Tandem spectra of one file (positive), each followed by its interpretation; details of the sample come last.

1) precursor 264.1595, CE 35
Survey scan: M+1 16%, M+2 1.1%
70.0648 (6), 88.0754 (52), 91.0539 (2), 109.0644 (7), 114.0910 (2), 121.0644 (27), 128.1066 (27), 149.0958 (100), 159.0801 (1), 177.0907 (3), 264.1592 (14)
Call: C15H22NO3+; most likely C15H21NO3 as [M+H]+. No structure assigned. Likely class: Organooxygen compounds. (p = 0.99). Observed at 9.0 min.
Candidates for C15H21NO3 [M+H]+, with the chance of each: 1-(4-methoxyphenyl)-2-methyl-2-morpholin-4-ylpropan-1-one, COc1ccc(C(=O)C(C)(C)N2CCOCC2)cc1, p=49%; 1-(3-methoxyphenyl)-2-methyl-2-morpholin-4-ylpropan-1-one, COc1cccc(C(=O)C(C)(C)N2CCOCC2)c1, p=26%; not listed, p=25%
Peak assignments: 70.0648 C4H8N+; 88.0754 C4H10NO+; 109.0644 C7H9O+; 121.0644 C8H9O+; 128.1066 C7H14NO+; 149.0958 C10H13O+; 264.1592 C15H22NO3+ (precursor)

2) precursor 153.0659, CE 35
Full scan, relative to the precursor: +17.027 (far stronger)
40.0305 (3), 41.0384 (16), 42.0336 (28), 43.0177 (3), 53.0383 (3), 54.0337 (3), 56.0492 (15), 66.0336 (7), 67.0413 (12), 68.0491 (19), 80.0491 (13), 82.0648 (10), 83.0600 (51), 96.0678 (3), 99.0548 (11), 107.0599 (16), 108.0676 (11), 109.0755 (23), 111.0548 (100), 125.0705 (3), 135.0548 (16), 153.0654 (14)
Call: Composition C7H9N2O2+; not identified further. (p = 1.00). Observed at 9.0 min.
Peak assignments: 41.0384 C3H5+; 42.0336 C2H4N+; 56.0492 C3H6N+ (loss of C4H3NO2); 66.0336 C4H4N+ (loss of C3H5NO2); 68.0491 C4H6N+ (loss of C3H3NO2); 80.0491 C5H6N+ (loss of C2H3NO2); 82.0648 C5H8N+ (loss of C2HNO2); 83.0600 C4H7N2+ (loss of C3H2O2); 99.0548 C4H7N2O+ (loss of C3H2O); 107.0599 C6H7N2+ (loss of CH2O2); 108.0676 C6H8N2+•; 109.0755 C6H9N2+ (loss of CO2); 111.0548 C5H7N2O+ (loss of C2H2O); 135.0548 C7H7N2O+ (loss of H2O); 153.0654 C7H9N2O2+ (precursor)

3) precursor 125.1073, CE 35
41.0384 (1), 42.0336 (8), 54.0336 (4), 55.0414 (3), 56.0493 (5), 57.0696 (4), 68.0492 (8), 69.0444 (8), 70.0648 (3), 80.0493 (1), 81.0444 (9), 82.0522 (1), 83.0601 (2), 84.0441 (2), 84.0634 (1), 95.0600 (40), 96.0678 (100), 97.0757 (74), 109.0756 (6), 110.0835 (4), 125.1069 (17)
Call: Composition C7H13N2+; not identified further. (p = 1.00). Observed at 8.9 min.
Peak assignments: 42.0336 C2H4N+ (loss of C5H9N); 56.0493 C3H6N+ (loss of C4H7N); 68.0492 C4H6N+ (loss of C3H7N); 69.0444 C3H5N2+ (loss of C4H8); 81.0444 C4H5N2+ (loss of C3H8); 95.0600 C5H7N2+ (loss of C2H6); 97.0757 C5H9N2+ (loss of C2H4); 109.0756 C6H9N2+ (loss of CH4); 125.1069 C7H13N2+ (precursor)

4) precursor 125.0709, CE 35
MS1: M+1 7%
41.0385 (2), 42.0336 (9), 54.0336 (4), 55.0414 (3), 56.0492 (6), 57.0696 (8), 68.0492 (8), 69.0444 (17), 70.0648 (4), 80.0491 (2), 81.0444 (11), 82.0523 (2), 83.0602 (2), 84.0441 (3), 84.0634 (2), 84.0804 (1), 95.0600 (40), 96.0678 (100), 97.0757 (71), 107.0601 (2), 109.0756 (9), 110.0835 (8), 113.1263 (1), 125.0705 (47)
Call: Composition C6H9N2O+; not identified further. (p = 1.00). Observed at 9.0 min.
Peak assignments: 42.0336 C2H4N+ (loss of C4H5NO); 56.0492 C3H6N+ (loss of C3H3NO); 57.0696 C4H9+ (loss of C2N2O); 68.0492 C4H6N+ (loss of C2H3NO); 69.0444 C3H5N2+ (loss of C3H4O); 81.0444 C4H5N2+ (loss of C2H4O); 95.0600 C5H7N2+ (loss of CH2O); 97.0757 C5H9N2+ (loss of CO); 125.0705 C6H9N2O+ (precursor)

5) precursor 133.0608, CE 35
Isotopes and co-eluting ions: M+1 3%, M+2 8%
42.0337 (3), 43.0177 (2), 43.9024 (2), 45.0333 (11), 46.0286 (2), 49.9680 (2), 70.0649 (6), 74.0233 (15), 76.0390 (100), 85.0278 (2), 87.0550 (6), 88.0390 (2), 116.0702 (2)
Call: C4H9N2O3+; most likely C4H8N2O3 as [M+H]+. No structure assigned. Likely class: Carboxylic acids and derivatives. (p = 1.00). Observed at 8.9 min.
Candidates for C4H8N2O3 [M+H]+, with the chance of each: Glycyl-glycine, NCC(=O)NCC(=O)O, p=39%; not listed, p=61%
Peak assignments: 45.0333 C2H5O+ (loss of C2H4N2O2); 74.0233 C2H4NO2+ (loss of C2H5NO); 76.0390 C2H6NO2+ (loss of C2H3NO); 87.0550 C3H7N2O+ (loss of CH2O2)

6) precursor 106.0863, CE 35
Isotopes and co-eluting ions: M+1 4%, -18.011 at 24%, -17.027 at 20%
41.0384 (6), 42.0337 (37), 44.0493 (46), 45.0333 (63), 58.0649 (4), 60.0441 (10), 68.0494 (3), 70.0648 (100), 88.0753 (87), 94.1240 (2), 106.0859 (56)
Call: Neutral formula C4H11NO2 ([M+H]+); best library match Diethanolamine, SMILES OCCNCCO. Compound class: Organic nitrogen compounds > Organonitrogen compounds. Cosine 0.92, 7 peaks. Observed at 8.9 min.
Peak assignments: 41.0384 C3H5+ (loss of CH7NO2); 42.0337 C2H4N+ (loss of C2H8O2); 44.0493 C2H6N+ (loss of C2H6O2); 45.0333 C2H5O+ (loss of C2H7NO); 70.0648 C4H8N+ (loss of 2 H2O); 88.0753 C4H10NO+ (loss of H2O); 106.0859 C4H12NO2+ (precursor)

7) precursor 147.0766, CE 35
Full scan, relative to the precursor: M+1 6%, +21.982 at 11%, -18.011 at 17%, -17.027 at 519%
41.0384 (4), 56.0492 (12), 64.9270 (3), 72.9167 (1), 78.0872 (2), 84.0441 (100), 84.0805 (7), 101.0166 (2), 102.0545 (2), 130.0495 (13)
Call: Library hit: Glutamine; C5H10N2O3; [M+H]+; N=C(O)CCC(N)C(=O)O. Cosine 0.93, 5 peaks. Observed at 9.0 min.
Peak assignments: 56.0492 C3H6N+ (loss of C2H5NO3); 84.0441 C4H6NO+ (loss of CH5NO2); 102.0545 C4H8NO2+ (loss of CH3NO); 130.0495 C5H8NO3+ (loss of NH3)

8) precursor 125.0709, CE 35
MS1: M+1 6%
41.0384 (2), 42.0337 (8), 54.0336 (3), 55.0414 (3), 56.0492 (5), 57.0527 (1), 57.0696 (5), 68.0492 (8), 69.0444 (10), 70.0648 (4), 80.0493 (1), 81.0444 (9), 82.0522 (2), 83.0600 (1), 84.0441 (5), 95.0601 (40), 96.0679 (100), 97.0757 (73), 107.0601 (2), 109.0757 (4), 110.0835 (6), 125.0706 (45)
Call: Composition C6H9N2O+; not identified further. Likely class: Azoles. (p = 1.00). Observed at 9.0 min.
Peak assignments: 42.0337 C2H4N+ (loss of C4H5NO); 56.0492 C3H6N+ (loss of C3H3NO); 57.0696 C4H9+ (loss of C2N2O); 68.0492 C4H6N+ (loss of C2H3NO); 69.0444 C3H5N2+ (loss of C3H4O); 81.0444 C4H5N2+ (loss of C2H4O); 84.0441 C4H6NO+ (loss of C2H3N); 95.0601 C5H7N2+ (loss of CH2O); 97.0757 C5H9N2+ (loss of CO); 125.0706 C6H9N2O+ (precursor)

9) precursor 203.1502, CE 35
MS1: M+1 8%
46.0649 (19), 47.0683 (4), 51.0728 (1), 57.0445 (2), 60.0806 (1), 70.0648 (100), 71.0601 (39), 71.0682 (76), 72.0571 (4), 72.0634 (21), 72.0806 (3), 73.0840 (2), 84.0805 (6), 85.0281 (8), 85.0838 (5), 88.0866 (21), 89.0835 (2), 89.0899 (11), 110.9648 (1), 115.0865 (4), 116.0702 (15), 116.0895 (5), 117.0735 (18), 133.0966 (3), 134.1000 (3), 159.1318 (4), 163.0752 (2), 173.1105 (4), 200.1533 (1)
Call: C8H19N4O2+; most likely C8H18N4O2 as [M+H]+. No structure assigned. Likely class: Carboxylic acids and derivatives. (p = 0.95). Observed at 9.0 min.
Candidates for C8H18N4O2 [M+H]+, with the chance of each: Symmetric dimethylarginine, CN=C(NC)NCCCC(N)C(=O)O, p=37%; C[N+](C)=C(N)NCCCC(N)C(=O)[O-], p=5%; not listed, p=58%
Peak assignments: 46.0649 C2H8N+; 70.0648 C4H8N+; 71.0601 C3H7N2+; 84.0805 C5H10N+; 85.0281 C4H5O2+; 88.0866 C3H10N3+; 116.0702 C5H10NO2+ (loss of C3H9N3)

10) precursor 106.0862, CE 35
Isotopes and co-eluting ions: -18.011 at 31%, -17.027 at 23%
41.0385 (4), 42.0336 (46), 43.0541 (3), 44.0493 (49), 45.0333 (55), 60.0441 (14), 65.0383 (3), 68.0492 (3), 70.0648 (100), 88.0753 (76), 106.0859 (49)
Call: Level 2: Diethanolamine | C4H11NO2 | [M+H]+ | OCCNCCO. Class: Organonitrogen compounds. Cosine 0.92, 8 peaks. Observed at 9.0 min.
Peak assignments: 41.0385 C3H5+ (loss of CH7NO2); 42.0336 C2H4N+ (loss of C2H8O2); 43.0541 C3H7+ (loss of CH5NO2); 44.0493 C2H6N+ (loss of C2H6O2); 45.0333 C2H5O+ (loss of C2H7NO); 70.0648 C4H8N+ (loss of 2 H2O); 88.0753 C4H10NO+ (loss of H2O); 106.0859 C4H12NO2+ (precursor)

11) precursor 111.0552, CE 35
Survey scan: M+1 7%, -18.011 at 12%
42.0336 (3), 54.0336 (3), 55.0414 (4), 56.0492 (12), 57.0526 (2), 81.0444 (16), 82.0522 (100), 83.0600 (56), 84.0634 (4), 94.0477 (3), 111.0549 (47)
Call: Composition C5H7N2O+; not identified further. Likely class: Azoles. (p = 1.00). Observed at 9.0 min.
Peak assignments: 56.0492 C3H6N+ (loss of C2HNO); 81.0444 C4H5N2+ (loss of CH2O); 83.0600 C4H7N2+ (loss of CO); 111.0549 C5H7N2O+ (precursor)

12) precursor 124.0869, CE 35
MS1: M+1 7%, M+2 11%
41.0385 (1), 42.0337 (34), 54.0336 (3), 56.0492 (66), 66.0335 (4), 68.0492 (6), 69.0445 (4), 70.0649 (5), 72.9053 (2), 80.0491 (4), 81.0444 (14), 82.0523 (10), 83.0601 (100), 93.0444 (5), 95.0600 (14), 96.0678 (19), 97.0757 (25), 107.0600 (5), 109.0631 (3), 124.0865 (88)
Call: Composition C6H10N3+; not identified further. Possibly formed in the source. (p = 1.00). Observed at 9.0 min.
Peak assignments: 42.0337 C2H4N+ (loss of C4H6N2); 56.0492 C3H6N+ (loss of C3H4N2); 68.0492 C4H6N+ (loss of C2H4N2); 70.0649 C4H8N+ (loss of C2H2N2); 80.0491 C5H6N+ (loss of CH4N2); 81.0444 C4H5N2+ (loss of C2H5N); 83.0601 C4H7N2+ (loss of C2H3N); 93.0444 C5H5N2+ (loss of CH5N); 95.0600 C5H7N2+ (loss of CH3N); 97.0757 C5H9N2+ (loss of HCN); 107.0600 C6H7N2+ (loss of NH3); 124.0865 C6H10N3+ (precursor)

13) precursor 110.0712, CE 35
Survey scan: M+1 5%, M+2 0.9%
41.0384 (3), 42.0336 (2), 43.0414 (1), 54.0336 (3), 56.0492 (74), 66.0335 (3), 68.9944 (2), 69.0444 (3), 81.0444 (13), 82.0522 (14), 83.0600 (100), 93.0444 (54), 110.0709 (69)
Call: Composition C5H8N3+; not identified further. Possibly formed in the source. (p = 1.00). Observed at 9.0 min.
Peak assignments: 56.0492 C3H6N+ (loss of C2H2N2); 81.0444 C4H5N2+ (loss of CH3N); 83.0600 C4H7N2+ (loss of HCN); 93.0444 C5H5N2+ (loss of NH3); 110.0709 C5H8N3+ (precursor)

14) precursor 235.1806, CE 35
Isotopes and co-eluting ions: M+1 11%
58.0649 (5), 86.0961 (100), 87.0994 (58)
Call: C14H23N2O+; most likely C14H22N2O as [M+H]+. No structure assigned. Likely class: Benzene and substituted derivatives. (p = 0.99). Observed at 9.0 min.
Peak assignments: 58.0649 C3H8N+; 86.0961 C5H12N+

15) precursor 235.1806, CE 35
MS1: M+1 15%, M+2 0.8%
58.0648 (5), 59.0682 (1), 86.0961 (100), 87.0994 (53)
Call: C14H23N2O+; most likely C14H22N2O as [M+H]+. No structure assigned. Likely class: Benzene and substituted derivatives. (p = 0.99). Observed at 8.9 min.
Peak assignments: 58.0648 C3H8N+; 86.0961 C5H12N+

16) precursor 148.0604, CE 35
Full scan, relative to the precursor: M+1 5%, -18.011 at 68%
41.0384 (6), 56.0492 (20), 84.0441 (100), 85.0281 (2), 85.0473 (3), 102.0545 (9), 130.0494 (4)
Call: Neutral formula C5H9NO4 ([M+H]+); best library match glutamic acid, SMILES NC(CCC(=O)O)C(=O)O. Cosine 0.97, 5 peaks. Observed at 9.0 min.
Peak assignments: 41.0384 C3H5+; 56.0492 C3H6N+ (loss of C2H4O4); 84.0441 C4H6NO+ (loss of CH2O2 + H2O); 85.0281 C4H5O2+ (loss of CH5NO2); 102.0545 C4H8NO2+ (loss of CH2O2)

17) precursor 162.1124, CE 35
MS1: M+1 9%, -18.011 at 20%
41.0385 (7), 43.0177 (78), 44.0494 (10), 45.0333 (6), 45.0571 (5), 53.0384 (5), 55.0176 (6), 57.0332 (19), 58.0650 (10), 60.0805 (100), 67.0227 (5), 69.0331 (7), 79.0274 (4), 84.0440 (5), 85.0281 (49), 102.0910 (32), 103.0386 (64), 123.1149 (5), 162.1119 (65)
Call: Composition C7H16NO3+; not identified further. Likely class: Organonitrogen compounds. (p = 1.00). Observed at 8.9 min.
Peak assignments: 41.0385 C3H5+; 43.0177 C2H3O+; 44.0494 C2H6N+; 45.0333 C2H5O+; 53.0384 C4H5+; 55.0176 C3H3O+; 57.0332 C3H5O+; 58.0650 C3H8N+; 60.0805 C3H10N+; 69.0331 C4H5O+ (loss of C3H11NO2); 84.0440 C4H6NO+ (loss of C3H10O2); 85.0281 C4H5O2+ (loss of C3H11NO); 102.0910 C5H12NO+ (loss of C2H4O2); 103.0386 C4H7O3+ (loss of C3H9N); 162.1119 C7H16NO3+ (precursor)

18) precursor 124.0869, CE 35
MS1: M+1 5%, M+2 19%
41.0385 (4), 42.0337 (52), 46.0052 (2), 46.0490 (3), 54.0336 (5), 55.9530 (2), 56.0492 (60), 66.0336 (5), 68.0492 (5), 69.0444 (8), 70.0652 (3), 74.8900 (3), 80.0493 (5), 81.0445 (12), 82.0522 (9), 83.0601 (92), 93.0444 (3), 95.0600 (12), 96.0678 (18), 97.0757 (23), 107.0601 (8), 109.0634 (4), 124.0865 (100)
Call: Composition C6H10N3+; not identified further. (p = 1.00). Observed at 9.0 min.
Peak assignments: 41.0385 C3H5+ (loss of C3H5N3); 42.0337 C2H4N+ (loss of C4H6N2); 54.0336 C3H4N+ (loss of C3H6N2); 56.0492 C3H6N+ (loss of C3H4N2); 66.0336 C4H4N+ (loss of C2H6N2); 68.0492 C4H6N+ (loss of C2H4N2); 69.0444 C3H5N2+ (loss of C3H5N); 80.0493 C5H6N+ (loss of CH4N2); 81.0445 C4H5N2+ (loss of C2H5N); 83.0601 C4H7N2+ (loss of C2H3N); 95.0600 C5H7N2+ (loss of CH3N); 97.0757 C5H9N2+ (loss of HCN); 107.0601 C6H7N2+ (loss of NH3); 124.0865 C6H10N3+ (precursor)

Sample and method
Organism: Homo sapiens
Acquired on: Thermo Orbitrap Fusion Lumos Tribrid
Method: HILIC positive
Clinical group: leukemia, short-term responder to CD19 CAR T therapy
Material: bone marrow serum
Time: day 28 after CAR T infusion
Treatment: CD19 CAR T cell therapy
Sample metadata: outcome: Short term responders
Study: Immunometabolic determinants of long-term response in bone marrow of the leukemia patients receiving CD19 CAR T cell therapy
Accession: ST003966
